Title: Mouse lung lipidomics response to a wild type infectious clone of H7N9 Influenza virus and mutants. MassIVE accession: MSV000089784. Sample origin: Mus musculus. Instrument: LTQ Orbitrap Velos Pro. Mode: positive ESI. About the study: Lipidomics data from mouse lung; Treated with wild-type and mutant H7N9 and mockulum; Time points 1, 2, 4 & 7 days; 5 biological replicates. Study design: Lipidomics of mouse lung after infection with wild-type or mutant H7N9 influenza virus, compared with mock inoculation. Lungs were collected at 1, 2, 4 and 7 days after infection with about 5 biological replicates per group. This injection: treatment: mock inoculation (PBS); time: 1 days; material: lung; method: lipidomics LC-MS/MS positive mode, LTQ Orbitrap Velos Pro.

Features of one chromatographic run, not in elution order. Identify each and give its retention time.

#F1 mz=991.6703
Very strong (above 60% of base peak): 104.1070 [C5H14NO+]; 184.0732 [C5H15NO4P+]; 496.3391 [C24H51NO7P+] | Medium (5-25%): 478.3287 [C24H49NO6P+]
Ion formula C48H101N2O14P2+; adduct and structure open. Class: Glycerophospholipids. Confidence 0.99. It comes off at 17.72 min.

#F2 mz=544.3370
Very strong (above 60% of base peak): 485.2632 [C23H43NaO7P+ (loss of C3H9N)] | Strong (25-60%): 104.1070 [C5H14NO+] | Medium (5-25%): 146.9817 [C2H5NaO4P+]; 184.0732; 339.2894 [C21H39O3+] | Weak (below 5%): 544.3366 [precursor]
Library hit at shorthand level: LPC 18:1 | C26H52NO7P | [M+Na]+. Belongs to lysophosphatidylcholine. It comes off at 18.63 min.

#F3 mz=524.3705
Very strong (above 60% of base peak): 184.0733 [C5H15NO4P+] | Strong (25-60%): 104.1071 [C5H14NO+] | Medium (5-25%): 506.3606 [C26H53NO6P+ (loss of H2O)]; 524.3712 [precursor]
lysophosphatidylcholine; LPC 18:0; C26H54NO7P; [M+H]+. It comes off at 22.67 min.

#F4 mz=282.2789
Very strong (above 60% of base peak): 282.2791 [precursor] | Strong (25-60%): 247.2418 [C18H31+ (loss of H2O + NH3)]; 265.2525 [C18H33O+ (loss of NH3)] | Medium (5-25%): 95.0856 [C7H11+]; 97.1013 [C7H13+]; 100.0758 [C5H10NO+]; 109.1013 [C8H13+]; 111.1168 [C8H15+]; 114.0914 [C6H12NO+]; 121.1012 [C9H13+]; 128.1069 [C7H14NO+]; 135.1168 [C10H15+]; 139.1118 [C9H15O+]; 142.1226 [C8H16NO+]; 149.1324 [C11H17+]; 156.1381 [C9H18NO+]; 163.1480; 177.1635
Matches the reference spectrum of FA 18:1 amide: C18H35NO, ion [M+H]+. (fatty acid amide). It comes off at 22.59 min.

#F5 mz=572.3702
Very strong (above 60% of base peak): 184.0731 [C5H15NO4P+] | Strong (25-60%): 104.1070 [C5H14NO+] | Medium (5-25%): 554.3601 [C30H53NO6P+ (loss of H2O)]; 572.3701 [precursor]
Level 3: LPC 22:4 | C30H54NO7P | [M+H]+. It comes off at 18.95 min.

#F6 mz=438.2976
Very strong (above 60% of base peak): 266.2843 [C18H36N+] | Strong (25-60%): 284.2949 [C18H38NO+] | Medium (5-25%): 364.2612 [C18H39NO4P+ (loss of C3H6O2)]; 420.2874 [C21H43NO5P+ (loss of H2O)]; 438.2975 [precursor] | Weak (below 5%): 155.0103 [C3H8O5P+]
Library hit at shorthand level: LPE O-16:1 | C21H44NO6P | [M+H]+. Belongs to ether lysophosphatidylethanolamine. It comes off at 20.97 min.

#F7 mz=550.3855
Very strong (above 60% of base peak): 184.0732 [C5H15NO4P+] | Strong (25-60%): 104.1071 [C5H14NO+] | Medium (5-25%): 532.3755 [C28H55NO6P+ (loss of H2O)]; 550.3859 [precursor]
[M+H]+ of LPC 20:1, C28H56NO7P (rule-based lipid annotation). Double-bond position and branching are not determined. It comes off at 23.27 min.

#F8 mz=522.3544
Very strong (above 60% of base peak): 184.0732 [C5H15NO4P+] | Strong (25-60%): 104.1071 [C5H14NO+] | Medium (5-25%): 504.3450 [C26H51NO6P+ (loss of H2O)]; 522.3550 [precursor]
lysophosphatidylcholine; LPC 18:1; C26H52NO7P; [M+H]+. It comes off at 18.55 min.

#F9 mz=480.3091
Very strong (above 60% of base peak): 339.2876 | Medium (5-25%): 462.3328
Level 3: LPE 18:1 | C23H46NO7P | [M+H]+. It comes off at 18.08 min.

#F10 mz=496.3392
Very strong (above 60% of base peak): 184.0732 [C5H15NO4P+] | Strong (25-60%): 104.1070 [C5H14NO+] | Medium (5-25%): 478.3286 [C24H49NO6P+ (loss of H2O)]; 496.3391 [precursor]
[M+H]+ of LPC 16:0, C24H50NO7P (rule-based lipid annotation). It comes off at 18.56 min.

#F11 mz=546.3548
Very strong (above 60% of base peak): 184.0732 [C5H15NO4P+] | Strong (25-60%): 104.1071 [C5H14NO+] | Medium (5-25%): 105.1104; 185.0769; 529.3474
[M+H]+ of LPC 20:3, C28H52NO7P (rule-based lipid annotation). It comes off at 17.51 min.

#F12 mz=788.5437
Very strong (above 60% of base peak): 184.0730; 603.5333 [C39H71O4+] | Medium (5-25%): 104.1070; 504.2721 [C24H43NO8P+]; 560.3046 | Weak (below 5%): 109.1009 [C8H13+]; 173.1521
PS 36:2, C42H78NO10P, [M+H]+; phosphatidylserine by its class-specific fragments. It comes off at 18.85 min.
